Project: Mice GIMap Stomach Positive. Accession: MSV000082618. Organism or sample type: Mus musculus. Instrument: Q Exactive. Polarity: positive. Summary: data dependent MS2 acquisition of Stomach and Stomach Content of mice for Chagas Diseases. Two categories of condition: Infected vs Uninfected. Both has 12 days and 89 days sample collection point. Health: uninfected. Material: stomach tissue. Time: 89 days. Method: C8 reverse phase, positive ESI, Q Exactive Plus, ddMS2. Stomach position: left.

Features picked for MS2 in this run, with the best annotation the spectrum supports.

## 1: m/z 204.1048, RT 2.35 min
55.0180 6 C3H3O+
55.0544 24 C4H7+
58.9951 62 C2H3S+
60.0445 33 C2H6NO+
61.0107 7 C2H5S+
73.0105 14 C3H5S+
76.0213 17 C2H6NS+
79.0540 8 C6H7+
81.0697 57 C6H9+
83.0853 11 C6H11+
84.0441 10 C4H6NO+
86.0962 9 C5H12N+
86.9896 27 C3H3OS+
88.0390 5 C3H6NO2+
96.0441 5 C5H6NO+
100.1118 95 C6H14N+
105.0002 16 C3H5O2S+ loss of C6H13N
115.0572 20 C6H11S+ loss of C3H7NO2
116.0524 9 C5H10NS+ loss of C4H8O2
126.0546 13 C6H8NO2+ loss of C3H10S
138.0546 18
141.0728 7 C8H13S+ loss of CH5NO2
144.0649 6
158.0993 36 C8H16NS+ loss of CH2O2
187.0782 100 C9H15O2S+ loss of NH3
204.1045 90 C9H18NO2S+ (precursor)
Result: C9H18NO2S+; most likely C9H17NO2S as [M+H]+. No structure assigned.
Candidates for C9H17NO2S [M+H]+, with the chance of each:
  2-pentyl-1,3-thiazolidine-4-carboxylic acid, CCCCCC1NC(C(=O)O)CS1 27%
  2-pentan-2-yl-1,3-thiazolidine-4-carboxylic acid, CCCC(C)C1NC(C(=O)O)CS1 12%
  CC(C)CCC1NC(C(=O)O)CS1 (in silico) 4%
  CCC(C)CC1NC(C(=O)O)CS1 (in silico) 3%
  not listed 54%

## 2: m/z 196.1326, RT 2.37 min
60.0445 7 C2H6NO+
67.0542 5 C5H7+
109.0645 55 C7H9O+ loss of C4H9NO
109.1009 19 C8H13+ loss of C3H5NO2
119.0852 4 C9H11+ loss of C2H7NO2
136.1117 12 C9H14N+ loss of C2H4O2
137.0957 53 C9H13O+ loss of C2H5NO
154.1222 100 C9H16NO+ loss of C2H2O
196.1327 15 C11H18NO2+ (precursor)
Result: Composition C11H18NO2+; not identified further.

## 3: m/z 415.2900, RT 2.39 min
70.0650 37 C4H8N+
72.0806 12 C4H10N+
86.0961 100 C5H12N+
116.0702 5 C5H10NO2+
130.0646 5 C9H8N+
143.1175 11 C7H15N2O+
159.0912 9 C10H11N2+
170.0596 10 C11H8NO+
171.1122 5 C8H15N2O2+
199.1799 9 C11H23N2O+
227.1748 7 C12H23N2O2+
229.1540 9 C11H21N2O3+
245.1853 6 C12H25N2O3+
284.1960 6 C14H26N3O3+
Result: C20H39N4O5+; most likely C20H38N4O5 as [M+H]+. No structure assigned.

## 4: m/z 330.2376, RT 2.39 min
70.0650 18 C4H8N+
72.0806 29 C4H10N+
86.0961 100 C5H12N+
116.0702 5 C5H10NO2+
146.1171 31 C7H16NO2+
157.1331 31 C8H17N2O+
171.1486 7 C9H19N2O+
185.1281 11 C9H17N2O2+
199.1436 6 C10H19N2O2+
Result: C16H32N3O4+; most likely C16H31N3O4 as [M+H]+. No structure assigned.

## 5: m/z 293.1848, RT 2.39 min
86.0961 33 C5H12N+
103.0539 5 C8H7+
120.0804 100 C8H10N+
146.1171 23 C7H16NO2+
293.1843 9 C16H25N2O3+ (precursor)
Result: C16H25N2O3+; most likely C16H24N2O3 as [M+H]+. No structure assigned.
Candidates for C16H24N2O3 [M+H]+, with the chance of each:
  COC(=O)C(CC(C)C)NC(=O)C(N)Cc1ccccc1 46%
  COC(=O)C(Cc1ccccc1)NC(=O)C(N)CC(C)C 7%
  CCC(C)C(NC(=O)C(N)Cc1ccccc1)C(=O)OC (in silico) 3%
  not listed 44%

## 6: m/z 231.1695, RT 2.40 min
55.0544 11 C4H7+
72.0806 100 C4H10N+
86.0962 31 C5H12N+
132.1016 6 C6H14NO2+ loss of C5H9NO
231.1696 9 C11H23N2O3+ (precursor)
Result: C11H23N2O3+; most likely C11H22N2O3 as [M+H]+. No structure assigned.
Candidates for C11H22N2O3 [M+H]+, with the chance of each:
  Valylleucine, CC(C)CC(NC(=O)C(N)C(C)C)C(=O)O 8%
  ValylIsoleucine, CCC(C)C(NC(=O)C(N)C(C)C)C(=O)O 5%
  not listed 87%

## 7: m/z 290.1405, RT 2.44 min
56.0496 12 C3H6N+
58.9951 13 C2H3S+
67.0541 10 C5H7+
69.0697 6 C5H9+
74.0056 3 C2H4NS+
76.0213 8 C2H6NS+
79.0540 6 C6H7+
81.0696 5 C6H9+
85.0103 3 C4H5S+
86.0056 11 C3H4NS+
86.9896 4 C3H3OS+
88.0389 3 C3H6NO2+
91.0538 10 C7H7+
93.0696 18 C7H9+
95.0851 7 C7H11+
97.0104 12 C5H5S+
107.0851 8 C8H11+
109.1009 10 C8H13+
117.0694 3 C9H9+
119.0853 4 C9H11+
125.0415 3 C7H9S+
132.0109 12 C4H6NO2S+
135.0802 11 C9H11O+
137.0957 3 C9H13O+
141.0728 3 C8H13S+
151.0571 7 C9H11S+
154.1220 14 C9H16NO+
169.0670 5 C9H13OS+
186.1485 10 C10H20NO2+
195.0833 4 C11H15OS+ loss of C2H9NO3
212.1096 13 C11H18NOS+ loss of C2H6O3
230.1203 5 C11H20NO2S+ loss of C2H4O2
244.1360 9 C12H22NO2S+ loss of CH2O2
258.1152 9 C12H20NO3S+ loss of CH4O
273.1146 21 C13H21O4S+ loss of NH3
290.1411 100 C13H24NO4S+ (precursor)
Result: C13H24NO4S+; most likely C13H23NO4S as [M+H]+. No structure assigned.
Candidates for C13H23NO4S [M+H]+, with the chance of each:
  COC(=O)CCCCCCCC1NC(C(=O)O)CS1 (in silico) 19%
  not listed 81%

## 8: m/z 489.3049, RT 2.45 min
55.0544 11 C4H7+
67.0543 11 C5H7+
69.0697 7 C5H9+
70.0650 100 C4H8N+
72.0806 10 C4H10N+
76.0212 6
79.0539 7 C6H7+
81.0335 8 C5H5O+
81.0697 11 C6H9+
83.0854 9 C6H11+
84.0440 7 C4H6NO+
86.0961 77 C5H12N+
91.0538 5 C7H7+
95.0490 15 C6H7O+
95.0850 5 C7H11+
97.1008 5 C7H13+
107.0849 5 C8H11+
109.1007 6 C8H13+
116.0701 15 C5H10NO2+
120.0804 42 C8H10N+
139.1112 9 C9H15O+
151.1109 7 C10H15O+
155.1063 5 C9H15O2+
179.0479 10 C13H7O+
193.1221 5 C12H17O2+
211.1315 16 C12H19O3+
229.1537 19 C11H21N2O3+
233.1643 14 C14H21N2O+
261.1253 5
261.1589 19 C15H21N2O2+
263.1384 19 C14H19N2O3+
275.1993 7 C18H27O2+
293.2102 50 C18H29O3+
311.2224 7 C19H27N4+
453.2398 5
471.2513 10
Result: C26H41N4O5+; most likely C26H40N4O5 as [M+H]+. No structure assigned.

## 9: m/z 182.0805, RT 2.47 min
55.0544 4
72.0806 5
80.0493 4
83.0488 10
83.0855 4
91.0540 22 C7H7+ loss of C2H5NO3
93.0697 4
94.0651 6
95.0489 10 C6H7O+ loss of C3H5NO2
98.0599 4
108.0805 7
110.0962 4
111.0438 27
119.0488 32 C8H7O+ loss of CH5NO2
122.0599 4
123.0438 40 C7H7O2+ loss of C2H5NO
126.0911 10
130.9817 5
136.0754 100 C8H10NO+ loss of CH2O2
136.1116 6
140.0704 4
140.1068 5
147.0436 15 C9H7O2+ loss of H2O + NH3
154.0859 12
154.0974 5
154.1223 5
164.0695 7
165.0541 32 C9H9O3+ loss of NH3
182.0789 21 C9H12NO3+ (precursor)
Result: C9H11NO3, [M+H]+: Tyrosine or an isomer (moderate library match). c1(O)ccc(CC(N)C(=O)O)cc1

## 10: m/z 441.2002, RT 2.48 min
89.0383 5
117.0331 20 C8H5O+
145.0280 55 C9H5O2+
149.0593 7 C9H9O2+
177.0540 100 C10H9O3+
265.1539 32 C14H21N2O3+
441.1999 5 C24H29N2O6+ (precursor)
Result: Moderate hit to Diferuloyl putrescine, COc1cc(C=CC(=O)NCCCCNC(=O)C=Cc2ccc(O)c(OC)c2)ccc1O; C24H28N2O6 as [M+H]+. The formula is firmer than the structure.

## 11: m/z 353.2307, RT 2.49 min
55.0544 72 C4H7+
59.0492 10 C3H7O+
67.0541 16 C5H7+
69.0697 14 C5H9+
71.0854 19 C5H11+
79.0540 15 C6H7+
81.0697 11 C6H9+
83.0489 53 C5H7O+
91.0539 32 C7H7+
93.0696 25 C7H9+
95.0852 6 C7H11+
99.0802 8 C6H11O+
101.0594 100 C5H9O2+
105.0696 16 C8H9+
107.0852 7 C8H11+
111.0437 85 C6H7O2+
117.0695 15 C9H9+
119.0852 22 C9H11+
121.0644 12 C8H9O+
129.0542 41 C6H9O3+
129.0688 9 C10H9+
131.0851 11 C10H11+
133.1008 8 C10H13+
143.0851 9 C11H11+
147.0646 12 C6H11O4+
157.1007 17 C12H13+
173.1319 13 C13H17+
181.0854 26 C10H13O3+
185.0957 11 C13H13O+
189.1633 24 C14H21+
191.1424 11 C13H19O+
207.1737 7 C14H23O+
299.1998 12 C20H27O2+ loss of 3 H2O
317.2100 46 C20H29O3+ loss of 2 H2O
335.2205 15 C20H31O4+ loss of H2O
353.2305 16 C20H33O5+ (precursor)
Result: Composition C20H33O5+; not identified further.

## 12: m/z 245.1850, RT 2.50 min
69.0698 7 C5H9+
72.0806 11 C4H10N+
86.0962 100 C5H12N+
113.0342 31
146.1171 4 C7H16NO2+ loss of C5H9NO
173.0580 15
230.0791 5
245.1854 10 C12H25N2O3+ (precursor)
Result: Formula C12H24N2O3, ion [M+H]+. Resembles H-Leu-Ile-OH (CCC(C)C(NC(=O)C(N)CC(C)C)C(=O)O) but not peak for peak; possibly an isomer. Alternative with the same formula: Leucylleucine (CC(C)CC(N)C(O)=NC(CC(C)C)C(=O)O).

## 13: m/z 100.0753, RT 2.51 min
55.0544 100 C4H7+ loss of CH3NO
57.0700 66 C4H9+ loss of HNCO
72.0806 5 C4H10N+ loss of CO
83.0489 66 C5H7O+ loss of NH3
100.0754 81 C5H10NO+ (precursor)
Result: Composition C5H10NO+; not identified further.

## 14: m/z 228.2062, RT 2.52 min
55.0544 5 C4H7+
57.0699 18 C4H9+
67.0542 4 C5H7+
69.0699 11 C5H9+
70.0650 13 C4H8N+
72.0807 100 C4H10N+
81.0697 9 C6H9+
84.0443 13 C4H6NO+
84.0807 15 C5H10N+
86.0963 23 C5H12N+
91.0540 5 C7H7+
95.0852 11 C7H11+
113.9632 15
116.0705 4
126.0908 4 C7H12NO+
128.9505 5
156.1377 23 C9H18NO+ loss of C3H8N2
182.0957 22
182.1175 8
183.1129 14
183.1487 33 C10H19N2O+ loss of C2H7N
210.0937 6
210.1123 12
211.1071 13
Result: Composition C12H26N3O+; not identified further.

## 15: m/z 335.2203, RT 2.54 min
55.0544 21 C4H7+
67.0542 18 C5H7+
69.0699 7 C5H9+
71.0490 16 C4H7O+
79.0542 19 C6H7+
81.0697 14 C6H9+
83.0488 11 C5H7O+
87.0439 28 C4H7O2+
91.0540 56 C7H7+
93.0696 19 C7H9+
95.0853 16 C7H11+
99.0440 10 C5H7O2+
101.0596 27 C5H9O2+
105.0697 43 C8H9+
107.0490 7 C7H7O+
107.0853 11 C8H11+
111.0436 13 C6H7O2+
115.0389 7 C5H7O3+
117.0696 38 C9H9+
119.0853 75 C9H11+
121.0644 8 C8H9O+
121.1011 8 C9H13+
129.0543 20 C6H9O3+
129.0696 7 C10H9+
131.0853 25 C10H11+
133.1008 29 C10H13+
145.1007 13 C11H13+
147.1167 7 C11H15+
169.1010 8 C13H13+
175.1477 34 C13H19+
187.1477 47 C14H19+
189.1633 100 C14H21+
281.1900 7 C20H25O+ loss of 3 H2O
299.1994 34 C20H27O2+ loss of 2 H2O
317.2102 60 C20H29O3+ loss of H2O
335.2211 17 C20H31O4+ (precursor)
Result: Composition C20H31O4+; not identified further. Co-elutes with 11, which gives this ion as a fragment: possibly formed in the source.

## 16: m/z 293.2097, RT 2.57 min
55.0179 6 C3H3O+
55.0544 15 C4H7+
67.0542 18 C5H7+
69.0698 10 C5H9+
71.0854 4 C5H11+
79.0540 14 C6H7+
81.0334 7 C5H5O+
81.0697 22 C6H9+
83.0853 8 C6H11+
91.0540 10 C7H7+
93.0697 13 C7H9+
95.0489 35 C6H7O+
95.0852 15 C7H11+
105.0697 12 C8H9+
107.0485 5 C7H7O+
107.0852 10 C8H11+
109.0645 6 C7H9O+
109.1008 5 C8H13+
119.0851 6 C9H11+
120.0805 9
121.0646 6 C8H9O+
121.1009 7 C9H13+
123.0801 5 C8H11O+
131.0850 6 C10H11+
133.1010 6 C10H13+
135.1164 4 C10H15+
145.1008 6 C11H13+
147.1162 5 C11H15+
149.0961 7 C10H13O+
151.1114 15 C10H15O+
163.1114 7 C11H15O+
165.1269 8 C11H17O+
223.1322 10 C13H19O3+ loss of C5H10
257.1893 4 C18H25O+ loss of 2 H2O
275.2000 27 C18H27O2+ loss of H2O
293.2102 100 C18H29O3+ (precursor)
Result: Precursor ion composition C18H29O3+; no structure assigned.

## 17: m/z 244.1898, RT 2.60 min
55.0544 11 C4H7+
57.0701 5 C4H9+
67.0542 8 C5H7+
69.0698 9 C5H9+
79.0541 5 C6H7+
81.0697 14 C6H9+
83.0853 14 C6H11+
93.0696 8 C7H9+
95.0853 12 C7H11+
97.1009 8 C7H13+
107.0853 8 C8H11+
112.0502 40
121.1008 8 C9H13+
163.1476 11 C12H19+ loss of CH7NO3
180.1741 19 C12H22N+ loss of CH2O2 + H2O
198.1850 4 C12H24NO+ loss of CH2O2
208.1691 13 C13H22NO+ loss of 2 H2O
226.1796 100 C13H24NO2+ loss of H2O
Result: C13H26NO3+; most likely C13H25NO3 as [M+H]+. No structure assigned.
Candidates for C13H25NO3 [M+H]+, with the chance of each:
  13-amino-13-oxotridecanoic acid, NC(=O)CCCCCCCCCCCC(=O)O (in silico) 21%
  not listed 79%

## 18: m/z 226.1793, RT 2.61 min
55.0544 31 C4H7+
56.9649 18
57.0700 14 C4H9+
67.0542 22 C5H7+
69.0698 25 C5H9+
70.0651 6 C4H8N+
71.0854 9 C5H11+
79.0540 13 C6H7+
81.0697 37 C6H9+
83.0853 29 C6H11+
84.0442 10
91.0540 5
93.0697 18 C7H9+
95.0853 28 C7H11+
97.0646 8 C6H9O+
97.1010 14 C7H13+
100.0754 6 C5H10NO+
107.0852 17 C8H11+
109.1008 8 C8H13+
111.0802 8 C7H11O+
114.0909 5 C6H12NO+
121.1008 15 C9H13+
124.1117 8 C8H14N+
131.0852 5
138.1274 5 C9H16N+ loss of C4H8O2
163.1477 23 C12H19+ loss of CH5NO2
167.0902 6
173.1322 7
176.0954 13
180.1742 47 C12H22N+ loss of CH2O2
181.1582 8 C12H21O+ loss of CH3NO
185.1007 21
194.1059 19
198.1848 10
208.1691 23
226.1794 100 C13H24NO2+ (precursor)
Result: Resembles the [M+H-H2O]+ spectrum of FA 13:1;O2 (m/z 227.1642); the precursor differs by +HN -O. That gives C13H24NO2+. The scaffold is a hypothesis. Possibly an in-source product of 17.
